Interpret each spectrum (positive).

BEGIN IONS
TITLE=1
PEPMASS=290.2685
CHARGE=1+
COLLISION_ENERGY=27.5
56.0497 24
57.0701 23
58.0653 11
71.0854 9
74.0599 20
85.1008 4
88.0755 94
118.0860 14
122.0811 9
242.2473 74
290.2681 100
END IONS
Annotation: The ion is C16H36NO3+. Class: Organonitrogen compounds.
Annotated peaks: 290.2681 C16H36NO3+ precursor; 242.2473 C15H32NO+ (CH4O2 lost); 122.0811 C4H12NO3+; 118.0860 C5H12NO2+; 88.0755 C4H10NO+; 85.1008 C6H13+; 74.0599 C3H8NO+; 71.0854 C5H11+; 58.0653 C3H8N+; 57.0701 C4H9+; 56.0497 C3H6N+

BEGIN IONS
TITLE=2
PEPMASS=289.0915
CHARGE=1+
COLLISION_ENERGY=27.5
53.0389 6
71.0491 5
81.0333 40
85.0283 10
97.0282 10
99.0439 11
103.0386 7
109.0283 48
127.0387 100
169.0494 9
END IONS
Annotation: The ion is C12H17O8+.
Annotated peaks: 169.0494 C8H9O4+; 127.0387 C6H7O3+; 109.0283 C6H5O2+; 103.0386 C4H7O3+; 99.0439 C5H7O2+; 97.0282 C5H5O2+; 85.0283 C4H5O2+; 81.0333 C5H5O+; 71.0491 C4H7O+; 53.0389 C4H5+

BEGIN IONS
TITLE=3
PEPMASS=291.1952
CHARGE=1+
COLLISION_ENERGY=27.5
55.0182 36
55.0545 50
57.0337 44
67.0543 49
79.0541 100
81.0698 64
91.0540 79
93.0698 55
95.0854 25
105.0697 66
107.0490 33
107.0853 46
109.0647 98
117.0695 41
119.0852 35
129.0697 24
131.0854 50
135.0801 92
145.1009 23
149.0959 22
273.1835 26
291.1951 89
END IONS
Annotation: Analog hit: FA 18:3;O2 | [M+H-H2O]+ | delta -2.0157 | -H2. That gives C18H27O3+. Treat the relationship as a lead only.
Annotated peaks: 291.1951 C18H27O3+ precursor; 273.1835 C18H25O2+ (H2O lost); 149.0959 C10H13O+; 145.1009 C11H13+; 135.0801 C9H11O+; 131.0854 C10H11+; 129.0697 C10H9+; 119.0852 C9H11+; 117.0695 C9H9+; 109.0647 C7H9O+; 107.0853 C8H11+; 107.0490 C7H7O+; 105.0697 C8H9+; 95.0854 C7H11+; 93.0698 C7H9+; 91.0540 C7H7+; 81.0698 C6H9+; 79.0541 C6H7+; 67.0543 C5H7+; 57.0337 C3H5O+; 55.0545 C4H7+; 55.0182 C3H3O+

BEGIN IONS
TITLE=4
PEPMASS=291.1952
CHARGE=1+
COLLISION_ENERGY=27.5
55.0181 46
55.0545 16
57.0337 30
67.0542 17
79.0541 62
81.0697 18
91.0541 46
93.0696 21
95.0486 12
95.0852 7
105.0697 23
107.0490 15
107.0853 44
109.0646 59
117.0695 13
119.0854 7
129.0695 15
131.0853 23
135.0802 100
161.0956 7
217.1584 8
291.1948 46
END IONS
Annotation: The ion is C18H27O3+.
Annotated peaks: 291.1948 C18H27O3+ precursor; 217.1584 C15H21O+ (C3H6O2 lost); 161.0956 C11H13O+; 135.0802 C9H11O+; 131.0853 C10H11+; 129.0695 C10H9+; 119.0854 C9H11+; 117.0695 C9H9+; 109.0646 C7H9O+; 107.0853 C8H11+; 107.0490 C7H7O+; 105.0697 C8H9+; 95.0852 C7H11+; 95.0486 C6H7O+; 93.0696 C7H9+; 91.0541 C7H7+; 81.0697 C6H9+; 79.0541 C6H7+; 67.0542 C5H7+; 57.0337 C3H5O+; 55.0545 C4H7+; 55.0181 C3H3O+

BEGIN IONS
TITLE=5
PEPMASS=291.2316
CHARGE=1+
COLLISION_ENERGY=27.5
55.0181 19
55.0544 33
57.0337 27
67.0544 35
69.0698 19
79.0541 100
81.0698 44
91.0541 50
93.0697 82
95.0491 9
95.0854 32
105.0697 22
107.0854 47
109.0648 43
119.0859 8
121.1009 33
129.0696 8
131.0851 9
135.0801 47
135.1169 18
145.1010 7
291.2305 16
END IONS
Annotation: The ion is C19H31O2+.
Annotated peaks: 291.2305 C19H31O2+ precursor; 145.1010 C11H13+; 135.1169 C10H15+; 135.0801 C9H11O+; 131.0851 C10H11+; 129.0696 C10H9+; 121.1009 C9H13+; 119.0859 C9H11+; 109.0648 C7H9O+; 107.0854 C8H11+; 105.0697 C8H9+; 95.0854 C7H11+; 95.0491 C6H7O+; 93.0697 C7H9+; 91.0541 C7H7+; 81.0698 C6H9+; 79.0541 C6H7+; 69.0698 C5H9+; 67.0544 C5H7+; 57.0337 C3H5O+; 55.0544 C4H7+; 55.0181 C3H3O+

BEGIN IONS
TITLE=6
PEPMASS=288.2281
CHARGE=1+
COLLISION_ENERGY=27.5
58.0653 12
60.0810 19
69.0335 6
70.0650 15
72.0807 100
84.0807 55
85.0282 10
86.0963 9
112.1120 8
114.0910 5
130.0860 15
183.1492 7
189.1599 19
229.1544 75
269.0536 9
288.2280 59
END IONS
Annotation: The ion is C14H30N3O3+. Class: Carboxylic acids and derivatives.
Annotated peaks: 288.2280 C14H30N3O3+ precursor; 229.1544 C11H21N2O3+ (C3H9N lost); 189.1599 C9H21N2O2+ (C5H9NO lost); 183.1492 C10H19N2O+; 130.0860 C6H12NO2+; 114.0910 C6H12NO+; 112.1120 C7H14N+; 86.0963 C5H12N+; 85.0282 C4H5O2+; 84.0807 C5H10N+; 72.0807 C4H10N+; 70.0650 C4H8N+; 69.0335 C4H5O+; 60.0810 C3H10N+; 58.0653 C3H8N+

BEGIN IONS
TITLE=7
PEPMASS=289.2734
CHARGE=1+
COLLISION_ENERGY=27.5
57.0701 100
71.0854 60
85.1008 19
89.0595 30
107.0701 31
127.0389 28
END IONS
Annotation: C17H37O3+; most likely C17H36O3 as [M+H]+. No structure assigned. Class: Organooxygen compounds.
Candidates for C17H36O3 [M+H]+, with the chance of each: 2-(2-tridecoxyethoxy)ethanol, CCCCCCCCCCCCCOCCOCCO: 0.27; other: 0.73
Annotated peaks: 107.0701 C4H11O3+; 85.1008 C6H13+; 71.0854 C5H11+; 57.0701 C4H9+

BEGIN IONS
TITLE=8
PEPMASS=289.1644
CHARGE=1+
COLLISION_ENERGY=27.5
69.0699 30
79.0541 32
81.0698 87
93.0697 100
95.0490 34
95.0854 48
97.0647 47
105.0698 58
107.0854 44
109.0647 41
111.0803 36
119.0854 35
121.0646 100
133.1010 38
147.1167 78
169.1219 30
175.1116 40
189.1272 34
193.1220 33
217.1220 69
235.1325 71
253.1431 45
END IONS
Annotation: C14H25O6+; most likely C14H24O6 as [M+H]+. No structure assigned.
Candidates for C14H24O6 [M+H]+, with the chance of each: 3,10-dihydroxy-4,9-dimethyldodec-6-enedioic acid, CC(CC=CCC(C)C(O)CC(=O)O)C(O)CC(=O)O: 0.30; other: 0.70
Annotated peaks: 253.1431 C14H21O4+ (2 H2O lost); 235.1325 C14H19O3+ (3 H2O lost); 217.1220 C14H17O2+ (H8O4 lost); 193.1220 C12H17O2+ (C2H8O4 lost); 189.1272 C13H17O+; 175.1116 C12H15O+; 169.1219 C10H17O2+; 147.1167 C11H15+; 133.1010 C10H13+; 121.0646 C8H9O+; 119.0854 C9H11+; 111.0803 C7H11O+; 109.0647 C7H9O+; 107.0854 C8H11+; 105.0698 C8H9+; 97.0647 C6H9O+; 95.0854 C7H11+; 95.0490 C6H7O+; 93.0697 C7H9+; 81.0698 C6H9+; 79.0541 C6H7+; 69.0699 C5H9+

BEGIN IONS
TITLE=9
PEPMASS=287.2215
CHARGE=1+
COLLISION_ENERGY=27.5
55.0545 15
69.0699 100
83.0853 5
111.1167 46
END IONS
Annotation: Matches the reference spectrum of 2,2,4-Trimethyl-1,3-pentadienol diisobutyrate. Formula C16H30O4, ion [M+H]+, structure CC(C)C(=O)OCC(C)(C)C(OC(=O)C(C)C)C(C)C.
Annotated peaks: 111.1167 C8H15+; 83.0853 C6H11+; 69.0699 C5H9+; 55.0545 C4H7+

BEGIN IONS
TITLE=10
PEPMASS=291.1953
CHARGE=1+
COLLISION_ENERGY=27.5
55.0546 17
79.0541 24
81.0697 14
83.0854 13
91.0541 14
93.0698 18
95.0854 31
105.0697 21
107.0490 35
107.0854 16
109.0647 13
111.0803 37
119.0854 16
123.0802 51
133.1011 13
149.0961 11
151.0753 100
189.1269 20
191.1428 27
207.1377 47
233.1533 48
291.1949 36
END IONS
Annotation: The ion is C18H27O3+.
Annotated peaks: 291.1949 C18H27O3+ precursor; 233.1533 C15H21O2+ (C3H6O lost); 207.1377 C13H19O2+ (C5H8O lost); 191.1428 C13H19O+; 189.1269 C13H17O+; 151.0753 C9H11O2+; 149.0961 C10H13O+; 133.1011 C10H13+; 123.0802 C8H11O+; 119.0854 C9H11+; 111.0803 C7H11O+; 109.0647 C7H9O+; 107.0854 C8H11+; 107.0490 C7H7O+; 105.0697 C8H9+; 95.0854 C7H11+; 93.0698 C7H9+; 91.0541 C7H7+; 83.0854 C6H11+; 81.0697 C6H9+; 79.0541 C6H7+; 55.0546 C4H7+

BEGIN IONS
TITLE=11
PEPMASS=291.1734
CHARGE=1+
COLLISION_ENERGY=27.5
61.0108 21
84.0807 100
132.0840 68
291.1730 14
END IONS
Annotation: C13H27N2O3S+; most likely C13H26N2O3S as [M+H]+. No structure assigned. Class: Carboxylic acids and derivatives.
Annotated peaks: 291.1730 C13H27N2O3S+ precursor; 132.0840 C6H14NS+; 84.0807 C5H10N+; 61.0108 C2H5S+

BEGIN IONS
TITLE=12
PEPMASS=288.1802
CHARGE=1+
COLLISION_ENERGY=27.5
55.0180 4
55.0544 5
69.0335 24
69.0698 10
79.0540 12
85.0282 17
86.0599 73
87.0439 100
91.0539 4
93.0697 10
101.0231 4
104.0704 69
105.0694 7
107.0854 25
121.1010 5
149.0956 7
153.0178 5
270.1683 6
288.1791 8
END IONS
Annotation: C14H26NO5+; most likely C14H25NO5 as [M+H]+. No structure assigned.
Annotated peaks: 288.1791 C14H26NO5+ precursor; 153.0178 C7H5O4+; 149.0956 C10H13O+; 121.1010 C9H13+; 107.0854 C8H11+; 105.0694 C8H9+; 104.0704 C4H10NO2+; 101.0231 C4H5O3+; 93.0697 C7H9+; 91.0539 C7H7+; 87.0439 C4H7O2+; 86.0599 C4H8NO+; 85.0282 C4H5O2+; 79.0540 C6H7+; 69.0698 C5H9+; 69.0335 C4H5O+; 55.0544 C4H7+; 55.0180 C3H3O+

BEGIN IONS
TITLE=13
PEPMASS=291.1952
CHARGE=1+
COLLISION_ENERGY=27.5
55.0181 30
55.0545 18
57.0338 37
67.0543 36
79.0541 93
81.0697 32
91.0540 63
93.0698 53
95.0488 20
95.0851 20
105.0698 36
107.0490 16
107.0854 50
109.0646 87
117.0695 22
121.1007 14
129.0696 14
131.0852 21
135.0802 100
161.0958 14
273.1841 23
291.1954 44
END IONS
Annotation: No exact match. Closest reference: FA 18:4 ([M+H]+ 277.2162), shifted by +13.9793 (+O -H2). That gives C18H26O3 ([M+H]+). Most simply CH2 oxidized to a carbonyl, position undetermined. The formula is firmer than the structure.
Annotated peaks: 291.1954 C18H27O3+ precursor; 161.0958 C11H13O+; 135.0802 C9H11O+; 131.0852 C10H11+; 129.0696 C10H9+; 121.1007 C9H13+; 117.0695 C9H9+; 109.0646 C7H9O+; 107.0854 C8H11+; 107.0490 C7H7O+; 105.0698 C8H9+; 95.0851 C7H11+; 95.0488 C6H7O+; 93.0698 C7H9+; 91.0540 C7H7+; 81.0697 C6H9+; 79.0541 C6H7+; 67.0543 C5H7+; 55.0545 C4H7+; 55.0181 C3H3O+

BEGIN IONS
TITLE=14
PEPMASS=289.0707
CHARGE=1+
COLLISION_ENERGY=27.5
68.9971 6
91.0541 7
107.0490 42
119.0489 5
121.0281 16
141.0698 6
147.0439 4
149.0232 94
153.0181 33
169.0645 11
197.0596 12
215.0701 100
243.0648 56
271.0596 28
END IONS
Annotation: Dihydrokaempferol, C15H12O6, [M+H]+, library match (level 2). SMILES O=C1c2c(O)cc(O)cc2OC(c2ccc(O)cc2)C1O Alternative with the same formula: Maesopsin (O=C1c2c(O)cc(O)cc2OC1(O)Cc1ccc(O)cc1). Belongs to Phenylpropanoids and polyketides / Flavonoids.
Annotated peaks: 271.0596 C15H11O5+ (H2O lost); 243.0648 C14H11O4+ (CH2O2 lost); 215.0701 C13H11O3+ (C2H2O3 lost); 197.0596 C13H9O2+ (C2H4O4 lost); 169.0645 C12H9O+; 153.0181 C7H5O4+; 149.0232 C8H5O3+; 147.0439 C9H7O2+; 141.0698 C11H9+; 121.0281 C7H5O2+; 119.0489 C8H7O+; 107.0490 C7H7O+; 91.0541 C7H7+; 68.9971 C3HO2+

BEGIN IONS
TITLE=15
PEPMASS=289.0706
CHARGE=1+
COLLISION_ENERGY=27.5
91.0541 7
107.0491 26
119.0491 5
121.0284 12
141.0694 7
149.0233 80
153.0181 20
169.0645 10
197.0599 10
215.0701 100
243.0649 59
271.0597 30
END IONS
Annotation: [M+H]+ of Dihydrokaempferol (C15H12O6); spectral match. O=C1c2c(O)cc(O)cc2OC(c2ccc(O)cc2)C1O The spectrum does not separate it from Maesopsin (O=C1c2c(O)cc(O)cc2OC1(O)Cc1ccc(O)cc1).
Annotated peaks: 271.0597 C15H11O5+ (H2O lost); 243.0649 C14H11O4+ (CH2O2 lost); 215.0701 C13H11O3+ (C2H2O3 lost); 197.0599 C13H9O2+ (C2H4O4 lost); 169.0645 C12H9O+; 153.0181 C7H5O4+; 149.0233 C8H5O3+; 141.0694 C11H9+; 121.0284 C7H5O2+; 119.0491 C8H7O+; 107.0491 C7H7O+

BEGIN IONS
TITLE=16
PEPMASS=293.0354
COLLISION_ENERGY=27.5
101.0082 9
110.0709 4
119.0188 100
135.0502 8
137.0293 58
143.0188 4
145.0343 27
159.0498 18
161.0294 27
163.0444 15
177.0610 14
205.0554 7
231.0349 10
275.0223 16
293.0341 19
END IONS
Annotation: Unknown.

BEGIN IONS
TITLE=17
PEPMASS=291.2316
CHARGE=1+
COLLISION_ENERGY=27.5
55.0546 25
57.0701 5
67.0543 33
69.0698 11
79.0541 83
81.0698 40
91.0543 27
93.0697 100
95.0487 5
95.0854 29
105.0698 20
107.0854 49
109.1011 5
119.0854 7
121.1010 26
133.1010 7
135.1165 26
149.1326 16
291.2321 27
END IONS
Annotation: The ion is C19H31O2+. Class: Fatty Acyls.
Annotated peaks: 291.2321 C19H31O2+ precursor; 149.1326 C11H17+; 135.1165 C10H15+; 133.1010 C10H13+; 121.1010 C9H13+; 119.0854 C9H11+; 109.1011 C8H13+; 107.0854 C8H11+; 105.0698 C8H9+; 95.0854 C7H11+; 95.0487 C6H7O+; 93.0697 C7H9+; 91.0543 C7H7+; 81.0698 C6H9+; 79.0541 C6H7+; 69.0698 C5H9+; 67.0543 C5H7+; 57.0701 C4H9+; 55.0546 C4H7+

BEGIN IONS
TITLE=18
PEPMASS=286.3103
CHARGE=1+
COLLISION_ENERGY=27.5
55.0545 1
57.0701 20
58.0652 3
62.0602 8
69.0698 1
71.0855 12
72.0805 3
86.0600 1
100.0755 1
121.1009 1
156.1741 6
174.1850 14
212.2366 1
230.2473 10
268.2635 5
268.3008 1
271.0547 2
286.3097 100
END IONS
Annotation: C18H40NO+; most likely C18H39NO as [M+H]+. No structure assigned. Class: Organonitrogen compounds.
Annotated peaks: 286.3097 C18H40NO+ precursor; 230.2473 C14H32NO+ (C4H8 lost); 212.2366 C14H30N+ (C4H10O lost); 174.1850 C10H24NO+; 156.1741 C10H22N+; 72.0805 C4H10N+; 71.0855 C5H11+; 69.0698 C5H9+; 62.0602 C2H8NO+; 58.0652 C3H8N+; 57.0701 C4H9+; 55.0545 C4H7+

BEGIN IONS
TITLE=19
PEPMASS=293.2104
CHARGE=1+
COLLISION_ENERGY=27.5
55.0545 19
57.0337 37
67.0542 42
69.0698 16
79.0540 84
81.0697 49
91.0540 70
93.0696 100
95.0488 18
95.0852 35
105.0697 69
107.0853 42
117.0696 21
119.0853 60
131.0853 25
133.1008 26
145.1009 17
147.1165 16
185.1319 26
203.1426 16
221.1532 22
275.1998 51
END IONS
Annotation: The ion is C18H29O3+.
Annotated peaks: 275.1998 C18H27O2+ (H2O lost); 221.1532 C14H21O2+ (C4H8O lost); 203.1426 C14H19O+ (C4H10O2 lost); 147.1165 C11H15+; 145.1009 C11H13+; 133.1008 C10H13+; 131.0853 C10H11+; 119.0853 C9H11+; 117.0696 C9H9+; 107.0853 C8H11+; 105.0697 C8H9+; 95.0852 C7H11+; 95.0488 C6H7O+; 93.0696 C7H9+; 91.0540 C7H7+; 81.0697 C6H9+; 79.0540 C6H7+; 69.0698 C5H9+; 67.0542 C5H7+; 57.0337 C3H5O+; 55.0545 C4H7+

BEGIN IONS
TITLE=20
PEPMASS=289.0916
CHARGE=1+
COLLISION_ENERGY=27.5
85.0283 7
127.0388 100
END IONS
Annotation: The ion is C12H17O8+.
Annotated peaks: 127.0388 C6H7O3+; 85.0283 C4H5O2+

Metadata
Organism listed for the study: Glycine max
Acquired on: Q Exactive
Dataset: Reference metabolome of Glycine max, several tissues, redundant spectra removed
